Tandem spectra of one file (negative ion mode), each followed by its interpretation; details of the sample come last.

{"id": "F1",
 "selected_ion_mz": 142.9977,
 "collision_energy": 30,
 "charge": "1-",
 "peaks": [[142.9976, 1000, "C5H3O5- (precursor)"], [71.0127, 184, "C3H3O2- (loss of C2O3)"], [124.9871, 150], [140.9820, 77], [112.9869, 59, "C4HO4- (loss of CH2O)"], [53.0021, 39, "C3HO- (loss of C2H2O4)"], [61.9872, 24], [87.0076, 24, "C3H3O3- (loss of C2O2)"], [59.0126, 22, "C2H3O2- (loss of C3O3)"], [80.9970, 21, "C4HO2- (loss of CH2O3)"]]}
Call: Composition C5H3O5-; not identified further. Retention 398 s.

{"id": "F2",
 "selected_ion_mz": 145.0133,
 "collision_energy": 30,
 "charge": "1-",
 "peaks": [[115.0026, 1000, "C4H3O4- (loss of CH2O)"], [145.0135, 848, "C5H5O5- (precursor)"], [71.0128, 820, "C3H3O2- (loss of C2H2O3)"], [127.0028, 339, "C5H3O4- (loss of H2O)"], [85.8886, 299], [134.0652, 287], [124.8718, 254], [51.9532, 251]]}
Call: Composition C5H5O5-; not identified further. Retention 397 s.

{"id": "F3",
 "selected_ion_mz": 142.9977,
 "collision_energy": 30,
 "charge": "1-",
 "peaks": [[142.9976, 1000, "C5H3O5- (precursor)"], [71.0127, 166, "C3H3O2- (loss of C2O3)"], [124.9871, 136], [112.9870, 73, "C4HO4- (loss of CH2O)"], [140.9820, 53], [53.0021, 48, "C3HO- (loss of C2H2O4)"], [61.9872, 38], [80.9971, 24, "C4HO2- (loss of CH2O3)"], [87.0075, 23, "C3H3O3- (loss of C2O2)"], [115.0024, 20, "C4H3O4- (loss of CO)"], [89.0134, 17], [140.0503, 16], [59.0127, 15, "C2H3O2- (loss of C3O3)"], [89.0548, 14]]}
Call: Composition C5H3O5-; not identified further. Retention 402 s.

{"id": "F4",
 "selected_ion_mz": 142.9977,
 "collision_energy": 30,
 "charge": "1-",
 "peaks": [[142.9978, 1000, "C5H3O5- (precursor)"], [124.9871, 182], [71.0128, 132, "C3H3O2- (loss of C2O3)"], [112.9872, 79, "C4HO4- (loss of CH2O)"], [140.9822, 62], [53.0021, 57, "C3HO- (loss of C2H2O4)"], [61.9872, 43], [59.0127, 29, "C2H3O2- (loss of C3O3)"], [87.0076, 18, "C3H3O3- (loss of C2O2)"], [91.8862, 17], [115.8867, 16], [115.0028, 15, "C4H3O4- (loss of CO)"], [67.8802, 15], [103.1361, 14], [50.9689, 14]]}
Call: Composition C5H3O5-; not identified further. Retention 394 s.

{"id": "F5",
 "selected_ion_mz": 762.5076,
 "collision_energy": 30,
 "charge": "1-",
 "peaks": [[255.2329, 1000], [327.2329, 349], [283.2431, 344], [140.0109, 124, "C2H7NO4P-"], [196.0374, 90, "C5H11NO5P-"], [229.1959, 74], [452.2781, 70, "C28H38NO4-"], [78.9580, 60, "O3P-"], [59.0127, 51, "C2H3O2-"], [177.1641, 20], [121.1014, 18], [303.2330, 18], [249.1858, 16], [279.2326, 14], [434.2682, 13], [122.0003, 12], [133.1012, 11], [107.0857, 11]]}
Call: [M-H]- of PE 16:0_22:6, C43H74NO8P (rule-based lipid annotation). Retention 393 s.

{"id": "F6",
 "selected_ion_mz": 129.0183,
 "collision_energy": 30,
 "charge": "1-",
 "peaks": [[57.0334, 1000, "C3H5O- (loss of C2O3)"], [129.0184, 723, "C5H5O4- (precursor)"], [67.0178, 437, "C4H3O- (loss of CH2O3)"], [121.1114, 269], [102.0213, 257], [74.0600, 191]]}
Call: Composition C5H5O4-; not identified further. Possibly formed in the source. Retention 400 s.

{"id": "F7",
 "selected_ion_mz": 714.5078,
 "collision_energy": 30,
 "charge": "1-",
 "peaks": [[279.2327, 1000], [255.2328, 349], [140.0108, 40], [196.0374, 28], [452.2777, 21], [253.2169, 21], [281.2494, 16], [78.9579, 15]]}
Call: [M-H]- of PE 16:0_18:2, C39H74NO8P (rule-based lipid annotation). Retention 403 s.

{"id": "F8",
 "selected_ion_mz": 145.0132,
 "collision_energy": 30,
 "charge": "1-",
 "peaks": [[145.0135, 1000, "C5H5O5- (precursor)"], [115.0026, 862, "C4H3O4- (loss of CH2O)"], [71.0127, 668, "C3H3O2- (loss of C2H2O3)"], [59.0128, 490, "C2H3O2- (loss of C3H2O3)"], [101.0599, 391], [83.0127, 342, "C4H3O2- (loss of CH2O3)"], [127.0026, 334, "C5H3O4- (loss of H2O)"], [103.0041, 285], [117.0004, 267], [65.8836, 259]]}
Call: Composition C5H5O5-; not identified further. Retention 401 s.

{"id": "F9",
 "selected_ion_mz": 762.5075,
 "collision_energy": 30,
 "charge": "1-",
 "peaks": [[255.2328, 1000], [327.2328, 372], [283.2430, 344], [140.0110, 129, "C2H7NO4P-"], [196.0374, 87, "C5H11NO5P-"], [229.1959, 68, "C17H25-"], [452.2780, 58, "C28H38NO4-"], [78.9580, 55, "O3P-"], [59.0127, 51, "C2H3O2-"], [177.1642, 21], [279.2327, 15], [249.1863, 14], [303.2328, 12], [122.0004, 12], [163.1486, 11], [121.1014, 11], [434.2671, 10]]}
Call: [M-H]- of PE 16:0_22:6, C43H74NO8P (rule-based lipid annotation). Chain lengths come from the fragments; sn-positions and double-bond positions are open. Retention 397 s.

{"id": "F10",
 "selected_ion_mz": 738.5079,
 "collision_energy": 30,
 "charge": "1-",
 "peaks": [[303.2327, 1000], [255.2327, 699], [279.2326, 158, "C18H31O2-"], [259.2429, 123], [140.0108, 86, "C2H7NO4P-"], [196.0374, 66, "C5H11NO5P-"], [452.2779, 46], [78.9579, 34], [205.1955, 32], [277.2171, 27], [59.0127, 22], [281.2488, 12], [302.8917, 12], [285.2222, 11]]}
Call: phosphatidylethanolamine; PE 16:0_20:4; C41H74NO8P; [M-H]-. Retention 392 s.

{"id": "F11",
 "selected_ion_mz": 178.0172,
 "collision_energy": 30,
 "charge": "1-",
 "peaks": [[178.0172, 1000, "C5H8NO4S- (precursor)"], [80.9641, 72, "HO3S- (loss of C5H7NO)"], [150.0221, 47, "C4H8NO3S- (loss of CO)"], [106.9798, 41, "C2H3O3S- (loss of C3H5NO)"], [70.0287, 28, "C3H4NO- (loss of C2H4O3S)"], [154.9464, 22], [79.9561, 16], [84.0444, 8, "C4H6NO- (loss of CH2O3S)"], [121.9907, 7, "C2H4NO3S- (loss of C3H4O)"], [114.9351, 6], [133.9905, 5, "C3H4NO3S- (loss of C2H4O)"]]}
Call: C5H8NO4S-; most likely C5H9NO4S as [M-H]-. No structure assigned. Class: Organic sulfonic acids and derivatives. Retention 403 s.
Structure candidates for C5H9NO4S [M-H]-, most likely first: O=CC=CNCCS(=O)(=O)O (in silico) 0.16; 2-(prop-2-enoylamino)ethanesulfonic acid, C=CC(=O)NCCS(=O)(=O)O 0.06; C=CN(C=O)CCS(=O)(=O)O (in silico) 0.04; not listed 0.74

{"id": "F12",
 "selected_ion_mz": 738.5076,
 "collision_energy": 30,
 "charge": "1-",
 "peaks": [[303.2327, 1000], [255.2327, 681], [279.2326, 426, "C18H31O2-"], [259.2428, 132, "C19H31-"], [140.0108, 87, "C2H7NO4P-"], [196.0374, 66, "C5H11NO5P-"], [277.2169, 60, "C18H29O2-"], [452.2779, 46], [78.9579, 41, "O3P-"], [281.2483, 30], [205.1956, 30], [59.0127, 20], [285.2219, 11]]}
Call: Fragments are those of a phosphatidylethanolamine. Mass fits PE 36:4, C41H74NO8P, as [M-H]-. Retention 398 s.

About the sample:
Source: Mus musculus
Instrument: Thermo Q Exactive HF-X Orbitrap
Sample: genotype: hepatic Pptc7 knockout; extract: acetonitrile/methanol/water 4/4/2; method: HILIC negative mode; material: Liver; treatment: fasting 18 h
Data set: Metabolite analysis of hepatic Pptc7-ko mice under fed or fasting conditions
